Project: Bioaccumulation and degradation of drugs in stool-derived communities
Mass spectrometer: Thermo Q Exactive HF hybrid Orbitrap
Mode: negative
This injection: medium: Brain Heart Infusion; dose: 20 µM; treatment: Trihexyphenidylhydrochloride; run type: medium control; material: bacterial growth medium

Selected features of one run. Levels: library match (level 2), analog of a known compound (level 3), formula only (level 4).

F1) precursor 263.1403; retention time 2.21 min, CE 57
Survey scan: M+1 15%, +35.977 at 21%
72.0083	1
91.0544	3 <C7H7- from *Cc1ccccc1>
99.9259	1
115.0869	38 <C5H11N2O- from *NC(=O)C(N)C(C)C>
147.0446	10 <C9H7O2- from *C(Cc1ccccc1)C(=O)O>
164.0710	5 <C9H10NO2- from *NC(Cc1ccccc1)C(=O)O>
219.1501	3 <C13H19N2O- loss of CO2>
263.1404	100 <C14H19N2O3- precursor>
-> [M-H]- of Valylphenylalanine (C14H20N2O3); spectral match. CC(C)C(N)C(=O)NC(Cc1ccccc1)C(=O)O A positional isomer or stereoisomer could give the same spectrum. Class: Organic acids and derivatives > Carboxylic acids and derivatives.

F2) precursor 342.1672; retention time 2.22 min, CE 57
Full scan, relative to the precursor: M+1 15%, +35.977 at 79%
53.0519	2
74.0238	34 <C2H4NO2->
82.0289	13 <C4H4NO->
107.0241	3
109.0397	6 <C5H5N2O->
112.0275	2
118.0504	6 <C4H8NO3->
126.0916	3
127.0505	29 <C5H7N2O2->
136.1124	3
141.0660	18 <C6H9N2O2->
143.1184	5 <C7H15N2O- loss of C8H9NO5>
153.1023	7 <C8H13N2O- loss of C7H11NO5>
169.0975	3
179.1180	6 <C10H15N2O- loss of C5H9NO5>
180.1029	10 <C10H14NO2- loss of C5H10N2O4>
197.1290	4 <C10H17N2O2- loss of C5H7NO4>
223.1085	23 <C11H15N2O3- loss of C4H9NO3>
236.1396	4
241.1185	8 <C11H17N2O4- loss of C4H7NO2>
254.1498	8 <C12H20N3O3- loss of C3H4O3>
280.1307	5 <C13H18N3O4- loss of C2H6O2>
298.1410	100 <C13H20N3O5- loss of C2H4O>
298.1765	2
342.1675	52 <C15H24N3O6- precursor>
-> C15H24N3O6-; most likely C15H25N3O6 as [M-H]-. No structure assigned.
Structure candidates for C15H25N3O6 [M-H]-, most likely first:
- CC(C)CC(NC(=O)C1CCC(=O)N1)C(=O)NC(C(=O)O)C(C)O (in silico), p=0.06
- CCC(C)C(NC(=O)C1CCC(=O)N1)C(=O)NC(C(=O)O)C(C)O (in silico), p=0.05
- something else, p=0.89

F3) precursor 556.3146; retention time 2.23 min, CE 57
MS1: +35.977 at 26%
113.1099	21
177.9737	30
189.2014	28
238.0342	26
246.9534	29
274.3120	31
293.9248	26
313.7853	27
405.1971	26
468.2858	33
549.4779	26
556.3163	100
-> Not annotated.

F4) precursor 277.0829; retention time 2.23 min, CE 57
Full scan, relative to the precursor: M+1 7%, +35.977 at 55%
51.9565	2
70.0288	12 <C3H4NO->
82.0289	2 <C4H4NO- loss of C9H9NO4>
98.0239	6 <C4H4NO2- loss of C9H9NO3>
113.0351	3 <C4H5N2O2- loss of C9H8O3>
119.0493	16 <C8H7O- loss of C5H6N2O4>
124.0270	2
125.0343	2 <C5H5N2O2- loss of C8H8O3>
126.0428	4
127.0506	12 <C5H7N2O2- loss of C8H6O3>
144.0453	3 <C9H6NO- loss of C4H7NO4>
162.0554	32 <C9H8NO2- loss of C4H5NO3>
171.0405	5 <C6H7N2O4- loss of C7H6O>
233.0933	19 <C12H13N2O3- loss of CO2>
247.0749	5
277.0831	100 <C13H13N2O5- precursor>
-> C13H13N2O5-; most likely C13H14N2O5 as [M-H]-. No structure assigned. Likely class: Carboxylic acids and derivatives.
Structure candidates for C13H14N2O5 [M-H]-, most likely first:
- O=C(O)CC1NC(=O)C(Cc2ccc(O)cc2)NC1=O (in silico), p=0.18
- something else, p=0.82

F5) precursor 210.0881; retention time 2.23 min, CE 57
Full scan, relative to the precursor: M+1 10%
97.0399	62 <C4H5N2O- loss of C5H7NO2>
149.0706	3 <C8H9N2O- loss of CH3NO2>
159.8599	3
164.8350	3
166.0980	23 <C8H12N3O- loss of CO2>
210.0881	100 <C9H12N3O3- precursor>
-> C9H12N3O3-; most likely C9H13N3O3 as [M-H]-. No structure assigned.

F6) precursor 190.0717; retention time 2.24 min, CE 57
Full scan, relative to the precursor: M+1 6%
55.0180	15 <C3H3O- loss of C4H9NO4>
68.0496	5 <C4H6N- loss of C3H6O5>
71.0128	7 <C3H3O2- loss of C4H9NO3>
72.0082	100 <C2H2NO2- loss of C5H10O3>
73.0284	7 <C3H5O2- loss of C4H7NO3>
78.0913	2
86.9139	2
87.0443	12 <C4H7O2- loss of C3H5NO3>
96.0448	6 <C5H6NO- loss of C2H6O4>
100.0394	18 <C4H6NO2- loss of C3H6O3>
112.0391	2
114.0553	38 <C5H8NO2- loss of C2H4O3>
126.0185	3
128.0345	34 <C5H6NO3- loss of C2H6O2>
158.0449	12 <C6H8NO4- loss of CH4O>
190.0715	13 <C7H12NO5- precursor>
-> C7H12NO5-; most likely C7H13NO5 as [M-H]-. No structure assigned. Likely class: Carboxylic acids and derivatives.
Structure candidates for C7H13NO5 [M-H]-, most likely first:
- COC(=O)C(C)NC(CO)C(=O)O (in silico), p=0.07
- COC(=O)C(CO)NC(C)C(=O)O (in silico), p=0.03
- something else, p=0.90

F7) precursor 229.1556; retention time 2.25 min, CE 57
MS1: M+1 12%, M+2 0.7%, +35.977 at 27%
116.0709	24 <C5H10NO2- loss of C6H11NO>
120.0970	1
129.1030	2 <C6H13N2O- loss of C5H8O2>
130.0869	2 <C6H12NO2- loss of C5H9NO>
185.1655	20 <C10H21N2O- loss of CO2>
225.2814	1
229.1556	100 <C11H21N2O3- precursor>
-> C11H21N2O3-; most likely C11H22N2O3 as [M-H]-. No structure assigned. Likely class: Carboxylic acids and derivatives.
Structure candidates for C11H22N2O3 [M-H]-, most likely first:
- Leucylvaline, CC(C)CC(N)C(=O)NC(C(=O)O)C(C)C, p=0.27
- H-Ile-Val-OH, CCC(C)C(N)C(=O)NC(C(=O)O)C(C)C, p=0.12
- something else, p=0.61

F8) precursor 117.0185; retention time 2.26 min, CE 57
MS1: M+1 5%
54.0334	6
73.0286	100 <C3H5O2- loss of CO2>
99.9248	25
117.0182	15 <C4H5O4- precursor>
-> C4H5O4-; most likely C4H6O4 as [M-H]-. No structure assigned.
Structure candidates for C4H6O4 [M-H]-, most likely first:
- Succinic acid, O=C(O)CCC(=O)O, p=0.36
- Methylmalonic acid, CC(C(=O)O)C(=O)O, p=0.06
- 3-hydroxy-3-methoxyprop-2-enoic acid, COC(O)=CC(=O)O, p=0.05
- CC(O)C(=O)C(=O)O, p=0.04
- something else, p=0.49

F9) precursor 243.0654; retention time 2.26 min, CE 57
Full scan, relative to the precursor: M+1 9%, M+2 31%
82.0287	28 <C4H4NO- loss of C5H8ClN3O>
100.0391	22 <C4H6NO2- loss of C5H6ClN3>
127.0508	60 <C5H7N2O2- loss of C4H5ClN2>
128.0345	22
143.0621	13
181.0988	22
199.1081	26
205.9898	11
206.7541	14
207.0888	100 <C9H11N4O2- loss of HCl>
-> C9H12ClN4O2-; most likely C9H12N4O2 as [M+Cl]-. No structure assigned. Likely class: Carboxylic acids and derivatives. Another ion of the same compound would help confirm this.

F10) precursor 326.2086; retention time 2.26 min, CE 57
114.0309	2
114.0552	100 <C5H8NO2->
114.0756	3
181.1346	5 <C10H17N2O- loss of C6H11NO3>
183.1499	6 <C10H19N2O- loss of C6H9NO3>
211.1454	12 <C11H19N2O2- loss of C5H9NO2>
282.2190	5 <C15H28N3O2- loss of CO2>
290.1205	2
326.2087	40 <C16H28N3O4- precursor>
-> C16H28N3O4-; most likely C16H29N3O4 as [M-H]-. No structure assigned. Likely class: Carboxylic acids and derivatives.

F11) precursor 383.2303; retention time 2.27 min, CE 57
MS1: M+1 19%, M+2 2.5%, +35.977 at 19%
66.0339	1
82.0650	1 <C5H8N->
98.0600	1 <C5H8NO->
110.0601	4 <C6H8NO->
114.0552	2 <C5H8NO2->
116.0710	11 <C5H10NO2->
118.0529	1
129.1024	12 <C6H13N2O->
139.0871	4 <C7H11N2O->
141.1028	3 <C7H13N2O->
167.1184	2 <C9H15N2O->
169.0983	8 <C8H13N2O2->
169.1340	16 <C9H17N2O->
185.1651	2 <C10H21N2O- loss of C8H10N2O4>
213.1242	30 <C10H17N2O3- loss of C8H14N2O2>
242.1868	2 <C12H24N3O2- loss of C6H7NO3>
263.1744	1 <C15H23N2O2- loss of C3H8N2O3>
269.9734	1
339.2413	1 <C17H31N4O3- loss of CO2>
383.2304	100 <C18H31N4O5- precursor>
-> Composition C18H31N4O5-; not identified further. Likely class: Polypeptides.

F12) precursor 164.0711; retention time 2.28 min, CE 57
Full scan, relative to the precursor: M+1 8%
72.0082	35 <C2H2NO2- loss of C7H8>
80.9641	3
147.0444	100 <C9H7O2- loss of NH3>
164.0711	64 <C9H10NO2- precursor>
-> Composition C9H10NO2-; not identified further. Likely class: Carboxylic acids and derivatives.

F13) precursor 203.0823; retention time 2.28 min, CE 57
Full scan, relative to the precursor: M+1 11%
72.0082	16 <C2H2NO2- loss of C9H9N>
74.0239	25 <C2H4NO2- glycinate>
116.0498	100 <C8H6N- from *c1c[nH]c2ccccc12>
116.0699	3
130.0654	3 <C9H8N- from *Cc1c[nH]c2ccccc12>
142.0655	25 <C10H8N- loss of CH3NO2>
159.0923	18 <C10H11N2- loss of CO2>
186.0550	4 <C11H8NO2- loss of NH3>
203.0823	94 <C11H11N2O2- precursor>
-> Putatively Tryptophan (C11H12N2O2, [M-H]-): c1ccc2c(CC(N)C(=O)O)c[nH]c2c1. Belongs to Organoheterocyclic compounds / Indoles and derivatives.

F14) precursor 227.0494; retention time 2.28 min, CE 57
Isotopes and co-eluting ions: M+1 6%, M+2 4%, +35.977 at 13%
58.9952	100 <C2H3S- loss of C7H8N2O3>
72.8793	2
76.0311	2
82.0286	3
95.0242	7 <C4H3N2O- loss of C5H8O2S>
107.0370	3
111.0555	37 <C5H7N2O- loss of C4H4O2S>
113.8730	3
114.0554	6 <C5H8NO2- loss of C4H3NOS>
149.0716	28 <C8H9N2O- loss of CH2O2S>
183.0592	21 <C8H11N2OS- loss of CO2>
183.1131	8
227.0495	11 <C9H11N2O3S- precursor>
-> C9H11N2O3S-; most likely C9H12N2O3S as [M-H]-. No structure assigned.

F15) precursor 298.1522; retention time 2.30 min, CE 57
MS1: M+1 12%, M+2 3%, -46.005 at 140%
113.0343	17 <C4H5N2O2- loss of C8H15N3O2>
130.0862	19 <C6H12NO2- loss of C6H8N4O2>
184.0734	14
210.1242	57 <C10H16N3O2- loss of C2H4N2O2>
252.1465	100 <C11H18N5O2- loss of CH2O2>
-> Composition C12H20N5O4-; not identified further. Likely class: Carboxylic acids and derivatives. Another ion of the same compound would help confirm this.

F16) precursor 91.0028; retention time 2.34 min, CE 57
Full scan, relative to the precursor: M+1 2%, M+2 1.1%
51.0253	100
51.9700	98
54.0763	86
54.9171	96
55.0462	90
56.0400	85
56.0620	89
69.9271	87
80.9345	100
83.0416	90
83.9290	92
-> Not annotated.

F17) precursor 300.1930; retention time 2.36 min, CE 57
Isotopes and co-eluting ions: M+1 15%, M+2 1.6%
74.0238	6 <C2H4NO2->
75.0466	2
88.0395	36 <C3H6NO2->
114.0690	1
115.0872	2 <C5H11N2O- loss of C9H15NO3>
116.0710	10 <C5H10NO2- loss of C9H16N2O2>
127.0871	1
129.1028	3 <C6H13N2O- loss of C8H13NO3>
130.0866	7 <C6H12NO2- loss of C8H14N2O2>
143.1183	8 <C7H15N2O- loss of C7H11NO3>
157.1344	4 <C8H17N2O- loss of C6H9NO3>
167.0477	1
181.1340	1
183.1127	2 <C9H15N2O2- loss of C5H11NO2>
183.1496	2 <C10H19N2O- loss of C4H7NO3>
185.1658	1
211.1453	4 <C11H19N2O2- loss of C3H7NO2>
225.1605	2 <C12H21N2O2- loss of C2H5NO2>
256.2030	6 <C13H26N3O2- loss of CO2>
300.1932	100 <C14H26N3O4- precursor>
-> C14H26N3O4-; most likely C14H27N3O4 as [M-H]-. No structure assigned.
Structure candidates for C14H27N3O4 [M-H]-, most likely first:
- Leu-Val-Ala, CC(C)CC(N)C(=O)NC(C(=O)NC(C)C(=O)O)C(C)C, p=0.09
- Ile-Val-Ala, CCC(C)C(N)C(=O)NC(C(=O)NC(C)C(=O)O)C(C)C, p=0.03
- something else, p=0.88

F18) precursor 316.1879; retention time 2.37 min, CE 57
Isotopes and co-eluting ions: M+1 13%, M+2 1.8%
73.0398	7 <C2H5N2O->
116.0709	35 <C5H10NO2->
130.0865	13 <C6H12NO2- loss of C8H14N2O3>
139.0868	3 <C7H11N2O- loss of C7H15NO4>
140.0703	4 <C7H10NO2- loss of C7H16N2O3>
165.0921	3 <C10H13O2- loss of C4H13N3O3>
169.0966	3 <C8H13N2O2- loss of C6H13NO3>
185.1653	30 <C10H21N2O- loss of C4H5NO4>
216.0610	3 <C7H10N3O5- loss of C7H16>
242.1870	7 <C12H24N3O2- loss of C2H2O3>
254.2135	3
285.2856	3
286.1773	9 <C13H24N3O4- loss of CH2O>
316.1878	100 <C14H26N3O5- precursor>
-> C14H26N3O5-; most likely C14H27N3O5 as [M-H]-. No structure assigned. Likely class: Carboxylic acids and derivatives.
Structure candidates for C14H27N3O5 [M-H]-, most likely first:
- Ser-Ile-Val, CCC(C)C(NC(=O)C(N)CO)C(=O)NC(C(=O)O)C(C)C, p=0.17
- Ser-Leu-Val, CC(C)CC(NC(=O)C(N)CO)C(=O)NC(C(=O)O)C(C)C, p=0.16
- something else, p=0.67
